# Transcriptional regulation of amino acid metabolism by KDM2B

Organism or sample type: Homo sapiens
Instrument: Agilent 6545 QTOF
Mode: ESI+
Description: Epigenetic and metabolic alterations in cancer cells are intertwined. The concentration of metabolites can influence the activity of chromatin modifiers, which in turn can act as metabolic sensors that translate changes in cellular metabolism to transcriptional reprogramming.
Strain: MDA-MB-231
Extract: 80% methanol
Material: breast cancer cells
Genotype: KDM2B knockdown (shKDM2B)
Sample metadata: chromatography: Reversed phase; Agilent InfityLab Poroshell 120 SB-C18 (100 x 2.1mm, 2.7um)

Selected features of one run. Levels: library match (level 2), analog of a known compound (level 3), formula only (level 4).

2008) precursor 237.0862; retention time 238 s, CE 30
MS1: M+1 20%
[74.0245, 44] C2H4NO2+;
[86.0970, 57];
[94.0656, 387] C6H8N+;
[99.0088, 78] C4H3O3+;
[120.0450, 60] C7H6NO+ from *c1ccccc1NC=O;
[136.0757, 1000] C8H10NO+;
[146.0604, 521] C9H8NO+ (C2H5NO3 lost);
[148.0394, 39] C8H6NO2+ from *C(=O)c1ccccc1NC=O;
[150.0549, 309] C8H8NO2+ from *C(=O)c1ccccc1NC=O;
[163.0872, 54] C9H11N2O+ (C2H2O3 lost);
[164.0710, 192] C9H10NO2+ from *CC(=O)c1ccccc1NC=O;
[174.0547, 702] C10H8NO2+ (CH5NO2 lost);
[175.0589, 42];
[176.0162, 49];
[192.0662, 947] C10H10NO3+ (CH3NO lost);
[202.0506, 319] C11H8NO3+ (H2O + NH3 lost);
[220.0607, 184] C11H10NO4+ (NH3 lost);
[237.0861, 68] precursor
Annotation?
[M+H]+, C11H12N2O4, NC(CC(=O)c1ccccc1NC=O)C(=O)O, Formylkynurenine [level 2]

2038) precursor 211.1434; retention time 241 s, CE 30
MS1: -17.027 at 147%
[57.0709, 59] C4H9+;
[58.0659, 148] C3H8N+;
[84.0813, 264] C5H10N+;
[95.0863, 101] C7H11+;
[105.0328, 81];
[109.1014, 59] C8H13+;
[120.0811, 1000] C8H10N+ (C3H9NO2 lost);
[129.1024, 173] C6H13N2O+ (C5H6O lost);
[149.0612, 58];
[166.0867, 424] C9H12NO2+ (C2H7N lost)
Annotation?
The ion is C11H19N2O2+. Confidence 1.00.

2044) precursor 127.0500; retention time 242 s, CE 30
[55.0551, 25] C4H7+ (CN2O2 lost);
[56.0502, 22] C3H6N+ (C2HNO2 lost);
[67.9026, 17];
[71.0499, 31] C4H7O+ (CN2O lost);
[81.0707, 32];
[82.0656, 70];
[83.0862, 32];
[84.0447, 54] C4H6NO+ (HNCO lost);
[85.0519, 26];
[100.0769, 23];
[103.9036, 15];
[109.0398, 50] C5H5N2O+ (H2O lost);
[110.0237, 217] C5H4NO2+ (NH3 lost);
[116.8961, 16];
[117.1194, 17];
[127.0500, 1000] precursor
Which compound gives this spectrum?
C5H7N2O2+; most likely C5H6N2O2 as [M+H]+. No structure assigned. Confidence 0.98.
Possible structures for C5H6N2O2 [M+H]+ (probability): Thymine, Cc1cnc(O)nc1O (0.38); 6-methyl-1H-pyrimidine-2,4-dione, Cc1cc(=O)[nH]c(=O)[nH]1 (0.04); 6-hydroxy-5-methyl-1H-pyrazin-2-one, Cc1ncc(=O)[nH]c1O (0.03); none of these (0.55)

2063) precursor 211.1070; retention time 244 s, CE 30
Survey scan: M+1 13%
[58.0659, 24] C3H8N+;
[70.0657, 123] C4H8N+;
[81.0707, 8] C6H9+;
[86.0606, 35] C4H8NO+;
[91.0551, 10] C7H7+;
[95.0863, 17] C7H11+;
[98.0607, 9] C5H8NO+;
[105.0338, 20] C7H5O+;
[114.0553, 14] C5H8NO2+ (C5H7NO lost);
[120.0812, 27] C8H10N+ (C2H5NO3 lost);
[152.0696, 11];
[184.9113, 8];
[193.1213, 13];
[194.0819, 22] C10H12NO3+ (NH3 lost);
[211.1076, 1000] precursor
Best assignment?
C10H15N2O3+; most likely C10H14N2O3 as [M+H]+. No structure assigned. Class: Carboxylic acids and derivatives. Confidence 0.89.
Possible structures for C10H14N2O3 [M+H]+ (probability): Cyclic-Pro-hyp, O=C1C2CC(O)CN2C(=O)C2CCCN12 (0.34); none of these (0.66)

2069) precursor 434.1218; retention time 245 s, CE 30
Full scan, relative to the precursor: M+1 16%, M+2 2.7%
[57.0709, 75] C4H9+;
[71.0862, 172] C5H11+;
[76.0224, 323] C2H6NS+;
[84.0447, 22];
[85.1018, 106] C6H13+;
[116.0165, 22];
[127.0391, 450] C6H7O3+;
[130.0493, 62] C5H8NO3+;
[144.0115, 52] C5H6NO2S+;
[149.0231, 124] C8H5O3+;
[162.0217, 560];
[170.0272, 22];
[179.0491, 1000];
[180.0510, 33];
[233.0593, 336] C8H13N2O4S+;
[245.0582, 39];
[291.0672, 34];
[308.0892, 72] C13H14N3O6+
Best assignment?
C16H24N3O9S+; most likely C16H23N3O9S as [M+H]+. No structure assigned. Class: Carboxylic acids and derivatives. Confidence 0.97.

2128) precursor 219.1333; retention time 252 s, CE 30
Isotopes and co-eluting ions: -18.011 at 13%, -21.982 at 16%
[58.0659, 34];
[60.0452, 997] C2H6NO+;
[86.0969, 355] C5H12N+;
[87.0558, 52] C3H7N2O+;
[95.0863, 27];
[97.0654, 33];
[105.0460, 24];
[132.1017, 1000] C6H14NO2+ (C3H5NO2 lost);
[137.1071, 75];
[140.1142, 23];
[141.0008, 99];
[173.1285, 599] C8H17N2O2+ (CH2O2 lost);
[174.1333, 31];
[201.1226, 66];
[203.1423, 25]
Which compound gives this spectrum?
[M+H]+, C9H18N2O4, CC(C)CC(NC(=O)C(N)CO)C(=O)O, Serylleucine [level 2] Regioisomers cannot be ruled out by MS2.

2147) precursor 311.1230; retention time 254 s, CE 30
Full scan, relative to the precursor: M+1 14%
[84.0455, 153] C4H6NO+;
[97.0291, 125] C5H5O2+;
[120.0810, 396] C8H10N+;
[130.0510, 159] C5H8NO3+;
[132.0815, 221] C9H10N+;
[136.0758, 657] C8H10NO+;
[165.0544, 1000] C9H9O3+;
[166.0867, 304] C9H12NO2+;
[178.0869, 140] C10H12NO2+;
[182.0820, 645] C9H12NO3+;
[202.0859, 133];
[246.1125, 135];
[248.0905, 125];
[264.1243, 492];
[265.1288, 128];
[292.1200, 551];
[293.1221, 193];
[294.0945, 98]
Annotation?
[M+H]+ of C14H18N2O6: Glutamyltyrosine, NC(CCC(=O)NC(Cc1ccc(O)cc1)C(=O)O)C(=O)O, or an isomer much like it. Class: Carboxylic acids and derivatives. Confidence 0.91.
Possible structures for C14H18N2O6 [M+H]+ (probability): Glutamyltyrosine, NC(CCC(=O)NC(Cc1ccc(O)cc1)C(=O)O)C(=O)O (0.30); NC(=O)CCC(NC(Cc1ccc(O)cc1)C(=O)O)C(=O)O (0.12); none of these (0.58)

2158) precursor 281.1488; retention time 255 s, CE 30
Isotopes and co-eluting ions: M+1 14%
[55.0553, 58] C4H7+;
[72.0817, 1000] C4H10N+ valine immonium;
[136.0759, 74] C8H10NO+ tyrosine immonium;
[165.0544, 56] C9H9O3+ from *C(Cc1ccc(O)cc1)C(=O)O;
[182.0818, 191] C9H12NO3+ from *NC(Cc1ccc(O)cc1)C(=O)O;
[208.8849, 22];
[226.8939, 26];
[236.8782, 24]
Which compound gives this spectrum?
Neutral formula C14H20N2O4 ([M+H]+); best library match Val-Tyr, SMILES CC(C)C(N)C(=O)NC(Cc1ccc(O)cc1)C(=O)O.

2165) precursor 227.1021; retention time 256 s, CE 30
[69.0707, 31];
[70.0662, 233] C4H8N+;
[71.0499, 28];
[83.0862, 36];
[84.0453, 378] C4H6NO+;
[86.0970, 68] C5H12N+;
[90.9777, 34];
[93.0554, 33];
[95.0863, 34];
[100.1130, 41];
[116.0708, 1000] C5H10NO2+;
[155.1188, 33];
[181.0974, 146] C9H13N2O2+ (CH2O2 lost);
[184.1007, 54];
[200.1415, 31];
[209.0915, 109];
[211.1076, 59];
[227.1017, 285] precursor
Annotation?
Level 3: C10H14N2O4 | [M+H]+ | PyroGlu-Pro or isomer | O=C1CCC(C(=O)N2CCCC2C(=O)O)N1

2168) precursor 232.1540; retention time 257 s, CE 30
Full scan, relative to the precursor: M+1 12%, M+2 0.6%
[60.0818, 146] C3H10N+;
[71.0499, 30] C4H7O+;
[85.0288, 1000] C4H5O2+;
[144.1015, 30] C7H14NO2+ (C4H8O2 lost);
[173.0810, 292] C8H13O4+ (C3H9N lost);
[232.1543, 577] precursor
Identity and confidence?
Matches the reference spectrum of CAR 4:0: C11H22NO4, ion [M]+.

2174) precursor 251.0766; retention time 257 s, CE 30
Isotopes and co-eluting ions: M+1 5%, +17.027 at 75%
[97.0291, 21];
[98.9844, 137];
[129.1024, 21];
[137.0459, 1000] C5H5N4O+;
[138.0499, 28];
[169.0870, 22]
Best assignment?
The ion is C10H11N4O4+. Confidence 0.98.
Possible structures (probability): Inosine, O=c1nc[nH]c2c1ncn2C1OC(CO)C(O)C1O as [M+H-H2O]+ (0.30); O=c1[nH]cnc2c1ncn2C1OC(CO)=CC1O as [M+H]+ (0.07); none of these (0.63)

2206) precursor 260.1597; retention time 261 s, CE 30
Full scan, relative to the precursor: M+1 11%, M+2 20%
[69.9113, 64];
[83.0610, 164] C4H7N2+;
[84.0454, 174] C4H6NO+;
[86.0969, 261] C5H12N+;
[101.0718, 102] C4H9N2O+;
[129.0663, 59] C5H9N2O2+;
[132.1016, 513] C6H14NO2+;
[141.0659, 26];
[183.9137, 24];
[196.1440, 111];
[197.1277, 673];
[198.1319, 36];
[213.9224, 23];
[225.1220, 41];
[242.1514, 1000] C11H20N3O3+ (H2O lost);
[243.1332, 340]
Which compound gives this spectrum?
C11H22N3O4+; most likely C11H21N3O4 as [M+H]+. No structure assigned. Confidence 0.98.
Possible structures for C11H21N3O4 [M+H]+ (probability): Gln-Ile, CCC(C)C(NC(=O)C(N)CCC(N)=O)C(=O)O (0.10); Gln-Leu, CC(C)CC(NC(=O)C(N)CCC(N)=O)C(=O)O (0.06); none of these (0.84)

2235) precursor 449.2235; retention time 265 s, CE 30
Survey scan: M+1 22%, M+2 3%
[84.0452, 190] C4H6NO+;
[87.0558, 44] C3H7N2O+;
[94.1037, 46];
[126.0547, 1000] C6H8NO2+;
[127.0500, 48] C5H7N2O2+;
[132.1018, 90] C6H14NO2+;
[138.0545, 96];
[166.0871, 70] C9H12NO2+;
[168.0657, 78] C8H10NO3+;
[187.1074, 231] C8H15N2O3+;
[200.1388, 179];
[204.0873, 228] C8H14NO5+;
[212.0908, 398];
[229.1180, 401];
[246.1461, 200] C10H20N3O4+;
[379.1660, 54]
Identity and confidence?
C18H33N4O9+; most likely C18H32N4O9 as [M+H]+. No structure assigned. Confidence 0.99.
Possible structures for C18H32N4O9 [M+H]+ (probability): CC(=O)NC1C(NC(=O)CC(N)C(=O)NC(CC(C)C)C(=O)O)OC(CO)C(O)C1O (in silico) (0.10); CCC(C)C(NC(=O)C(N)CC(=O)NC1OC(CO)C(O)C(O)C1NC(C)=O)C(=O)O (in silico) (0.03); none of these (0.87)

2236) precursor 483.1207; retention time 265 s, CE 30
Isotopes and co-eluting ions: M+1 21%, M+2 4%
[76.0224, 107] C2H6NS+;
[84.0454, 89] C4H6NO+;
[112.0511, 92] C4H6N3O+;
[142.0320, 255] C6H8NOS+;
[156.0664, 1000] C7H10NO3+;
[162.0217, 168];
[170.0270, 277] C7H8NO2S+;
[179.0493, 230];
[184.0600, 515] C6H8N4O3+•;
[193.0653, 68];
[199.0529, 65];
[231.0812, 41] C9H15N2O3S+;
[245.0579, 214];
[259.0765, 60] C10H15N2O4S+;
[287.0679, 95];
[291.0656, 188] C10H15N2O6S+;
[305.0804, 61] C11H17N2O6S+;
[334.1092, 126]
Best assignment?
C16H27N4O9S2+; most likely C16H26N4O9S2 as [M+H]+. No structure assigned. Confidence 0.98.
Possible structures for C16H26N4O9S2 [M+H]+ (probability): CC(NC(CCC(=O)NC(CS)C(=O)NCC(=O)O)C(=O)O)C(=O)NC(CS)C(=O)O (in silico) (0.22); none of these (0.78)

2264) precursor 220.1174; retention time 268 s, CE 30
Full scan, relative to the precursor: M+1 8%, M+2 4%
[69.0707, 29] C5H9+;
[72.0451, 65] C3H6NO+;
[85.0652, 47] C5H9O+;
[87.0813, 20] C5H11O+;
[90.0556, 1000] C3H8NO2+;
[95.0501, 22] C6H7O+;
[98.0238, 52] C4H4NO2+;
[103.0757, 88] C5H11O2+ from *C(O)C(C)(C)CO;
[116.0342, 146] C4H6NO3+ from *C(=O)NCCC(=O)O;
[124.0757, 57] C7H10NO+ (C2H8O4 lost);
[142.0867, 52] C7H12NO2+ (C2H6O3 lost);
[160.0963, 23];
[166.0870, 26] C9H12NO2+ (3 H2O lost);
[174.1135, 30] C8H16NO3+ (CH2O2 lost);
[184.0960, 281];
[202.1081, 398] C9H16NO4+ (H2O lost);
[220.1165, 350] precursor
Best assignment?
[M+H]+, C9H17NO5, C(=O)(O)CCNC(=O)C(O)C(C)(C)CO, pantothenic acid [level 2]

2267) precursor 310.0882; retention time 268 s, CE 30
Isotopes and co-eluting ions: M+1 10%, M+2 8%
[76.0225, 241] C2H6NS+;
[78.9178, 34];
[84.0813, 42] C5H10N+;
[104.0706, 1000] C4H10NO2+;
[134.0084, 185];
[145.0430, 125] C5H9N2OS+;
[158.0267, 72] C6H8NO2S+;
[162.0042, 112] C5H8NOS2+;
[179.0308, 516] C5H11N2OS2+;
[190.0528, 70];
[207.0787, 202];
[210.8867, 37];
[219.8751, 43];
[243.1628, 36];
[264.8753, 78];
[267.8813, 81];
[285.8906, 46]
Best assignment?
C10H20N3O4S2+; most likely C10H19N3O4S2 as [M+H]+. No structure assigned. Class: Carboxylic acids and derivatives. Confidence 0.98.
Possible structures for C10H19N3O4S2 [M+H]+ (probability): COC(=O)C(C)NC(=O)C(CS)NC(=O)C(N)CS (in silico) (0.11); none of these (0.89)

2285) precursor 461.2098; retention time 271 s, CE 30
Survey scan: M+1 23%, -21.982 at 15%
[153.0526, 24];
[242.1013, 1000] C9H17NNaO5+;
[243.1058, 53]
Identity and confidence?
The ion is C18H34N2NaO10+. Confidence 0.97.

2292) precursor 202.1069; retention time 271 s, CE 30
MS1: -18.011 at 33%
[69.0707, 61] C5H9+;
[72.0452, 97] C3H6NO+;
[73.0289, 67] C3H5O2+;
[85.0653, 37] C5H9O+;
[86.0970, 257] C5H12N+;
[87.0812, 37] C5H11O+;
[95.0492, 44] C6H7O+;
[98.0239, 153] C4H4NO2+;
[100.0399, 92] C4H6NO2+;
[116.0343, 247] C4H6NO3+ (C5H10O lost);
[124.0758, 141] C7H10NO+ (C2H6O3 lost);
[132.1018, 591] C6H14NO2+ (C3H2O2 lost);
[142.0869, 194] C7H12NO2+ (C2H4O2 lost);
[157.1338, 94];
[160.0968, 166] C7H14NO3+ (C2H2O lost);
[174.1114, 50];
[184.0960, 347];
[202.1081, 1000] precursor
Best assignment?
The ion is C9H16NO4+. Confidence 1.00.

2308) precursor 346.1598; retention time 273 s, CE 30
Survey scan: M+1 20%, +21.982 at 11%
[56.0502, 53] C3H6N+;
[70.0657, 110] C4H8N+;
[74.0608, 562] C3H8NO+;
[84.0813, 152] C5H10N+;
[86.0970, 147] C5H12N+;
[100.1130, 92] C6H14N+;
[112.0399, 64] C5H6NO2+;
[116.0709, 1000] C5H10NO2+;
[127.0731, 119];
[129.1024, 83] C6H13N2O+;
[185.1667, 120];
[213.0880, 57] C9H13N2O4+;
[217.1183, 81] C9H17N2O4+;
[249.9738, 48];
[268.1312, 532];
[269.1331, 63];
[310.1399, 324] C14H20N3O5+ (2 H2O lost)
Identity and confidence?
C14H24N3O7+; most likely C14H23N3O7 as [M+H]+. No structure assigned. Confidence 0.99.

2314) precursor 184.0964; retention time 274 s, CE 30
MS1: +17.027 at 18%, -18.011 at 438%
[57.0709, 51] C4H9+;
[71.0499, 49] C4H7O+;
[81.0707, 58] C6H9+;
[86.0970, 108] C5H12N+ (C4H2O3 lost);
[95.0491, 123] C6H7O+ (C3H7NO2 lost);
[105.0339, 180] C7H5O+ (C2H9NO2 lost);
[106.9641, 76];
[113.0602, 87] C6H9O2+ (C3H5NO lost);
[114.9571, 74];
[115.9643, 57];
[116.9729, 49];
[117.9800, 87];
[124.0757, 433] C7H10NO+ (C2H4O2 lost);
[142.0870, 215] C7H12NO2+ (C2H2O lost);
[152.9700, 56];
[166.0871, 102] C9H12NO2+ (H2O lost);
[170.9965, 53];
[184.0960, 1000] precursor
Best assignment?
The ion is C9H14NO3+. Confidence 0.99.

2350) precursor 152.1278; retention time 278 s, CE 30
[57.0345, 31];
[59.0503, 1000] C3H7O+ (C3H11NO2 lost);
[84.9605, 307];
[88.9529, 31];
[89.0605, 25];
[95.0169, 48];
[102.9707, 38];
[104.9481, 46];
[106.9641, 85];
[107.0859, 23];
[111.0234, 59];
[117.0918, 99] C6H13O2+ (H2O + NH3 lost);
[121.0076, 22];
[124.0759, 94];
[125.0396, 35];
[134.0970, 22];
[135.1016, 49] C6H15O3+ (NH3 lost);
[139.0179, 25]
Identity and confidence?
The ion is C6H18NO3+. This ion alone may not settle the call. Confidence 0.96.

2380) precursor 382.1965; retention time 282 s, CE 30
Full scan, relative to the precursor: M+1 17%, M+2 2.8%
[72.0818, 249] C4H10N+;
[120.0662, 44] C4H10NO3+;
[136.0759, 1000] C8H10NO+;
[137.0797, 37];
[201.1220, 89];
[219.1349, 30];
[235.1452, 783] C13H19N2O2+;
[236.1474, 78];
[263.1381, 37]
What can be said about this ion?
C18H28N3O6+; most likely C18H27N3O6 as [M+H]+. No structure assigned. Class: Polypeptides. Confidence 1.00.
Possible structures for C18H27N3O6 [M+H]+ (probability): Tyr-Val-Thr, CC(C)C(NC(=O)C(N)Cc1ccc(O)cc1)C(=O)NC(C(=O)O)C(C)O (0.48); none of these (0.52)

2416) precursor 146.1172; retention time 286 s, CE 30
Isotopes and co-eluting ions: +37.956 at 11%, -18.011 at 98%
[67.9621, 229];
[96.9087, 231];
[100.1121, 1000] C6H14N+ (CH2O2 lost);
[118.9670, 285]
Annotation?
The ion is C7H16NO2+. Confidence 1.00.

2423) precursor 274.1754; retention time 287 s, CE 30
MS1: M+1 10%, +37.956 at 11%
[64.8890, 32];
[72.0666, 39];
[86.0969, 1000] C5H12N+;
[120.9962, 31];
[157.1331, 401] C8H17N2O+;
[161.0928, 326] C6H13N2O3+;
[185.1279, 210];
[201.9883, 35];
[203.9659, 30]
Best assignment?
The ion is C12H24N3O4+. This ion alone may not settle the call. Confidence 0.92.

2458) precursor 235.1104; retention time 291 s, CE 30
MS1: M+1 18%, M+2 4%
[57.0705, 31];
[58.9960, 46] C2H3S+;
[76.0226, 575] C2H6NS+;
[86.0972, 381] C5H12N+;
[97.0654, 31];
[132.1020, 1000] C6H14NO2+;
[133.1054, 39];
[144.0836, 55];
[172.0792, 614] C8H14NOS+ (CH5NO2 lost);
[173.0811, 34];
[179.1061, 66];
[189.1050, 269];
[190.1224, 37];
[200.0743, 32];
[218.0834, 65]
Annotation?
C9H19N2O3S+; most likely C9H18N2O3S as [M+H]+. No structure assigned. Confidence 0.99.
Possible structures for C9H18N2O3S [M+H]+ (probability): Cys-Leu, CC(C)CC(NC(=O)C(N)CS)C(=O)O (0.50); Cysteinyl-Isoleucine, CCC(C)C(NC(=O)C(N)CS)C(=O)O (0.03); none of these (0.47)

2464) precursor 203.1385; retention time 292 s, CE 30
[86.0969, 1000] C5H12N+;
[87.1005, 30];
[95.0168, 27];
[97.0654, 43] C6H9O+;
[101.0603, 23];
[109.0657, 37];
[111.0444, 25];
[115.0753, 34];
[125.0608, 20];
[126.0549, 66] C6H8NO2+ (C3H11NO lost);
[129.1386, 20];
[132.1018, 31];
[138.0560, 56];
[144.0656, 22];
[161.0957, 95];
[167.0699, 27];
[169.0870, 52];
[186.0758, 21]
What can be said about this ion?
C9H19N2O3+; most likely C9H18N2O3 as [M+H]+. No structure assigned. Class: Carboxylic acids and derivatives. Confidence 0.92.

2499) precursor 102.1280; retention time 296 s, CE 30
[55.0551, 14] C4H7+ (C2H9N lost);
[56.0502, 14];
[57.0709, 16] C4H9+ (C2H7N lost);
[58.0660, 85] C3H8N+ (C3H8 lost);
[59.0502, 5];
[60.0452, 31];
[72.0817, 28] C4H10N+ (C2H6 lost);
[74.0972, 150] C4H12N+ (C2H4 lost);
[84.0447, 15];
[85.0289, 95];
[87.0689, 14];
[102.1286, 1000] precursor
Which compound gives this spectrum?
C6H16N+; most likely C6H15N as [M+H]+. No structure assigned. Confidence 0.98.
Possible structures for C6H15N [M+H]+ (probability): Triethylamine, CCN(CC)CC (0.52); hexylamine, CCCCCCN (0.05); none of these (0.43)

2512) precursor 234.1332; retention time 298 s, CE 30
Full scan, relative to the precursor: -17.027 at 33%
[57.0709, 334] C4H9+;
[58.0659, 359] C3H8N+;
[72.0423, 242];
[76.0224, 351];
[86.0972, 1000] C5H12N+;
[97.0654, 275] C6H9O+;
[111.0444, 495] C6H7O2+;
[132.1018, 707] C6H14NO2+;
[157.0851, 252];
[172.0790, 255];
[173.0811, 213] C8H13O4+ (C2H7NO lost);
[179.1061, 419];
[181.0866, 240] C10H13O3+ (2 H2O + NH3 lost);
[199.0982, 457];
[217.1062, 533];
[227.9222, 215]
Identity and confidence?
The ion is C10H20NO5+. Confidence 0.99.

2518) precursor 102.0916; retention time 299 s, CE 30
[55.0551, 70] C4H7+ (CH5NO lost);
[56.0502, 111] C3H6N+ (C2H6O lost);
[57.0709, 122] C4H9+ (CH3NO lost);
[58.0660, 583] C3H8N+ (C2H4O lost);
[59.0502, 52] C3H7O+ (C2H5N lost);
[60.0451, 306] C2H6NO+ (C3H6 lost);
[72.0819, 239] C4H10N+ (CH2O lost);
[74.0971, 1000] C4H12N+ (CO lost);
[84.0454, 90];
[85.0289, 691];
[87.0682, 133]
Best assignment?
The ion is C5H12NO+. Confidence 0.93.
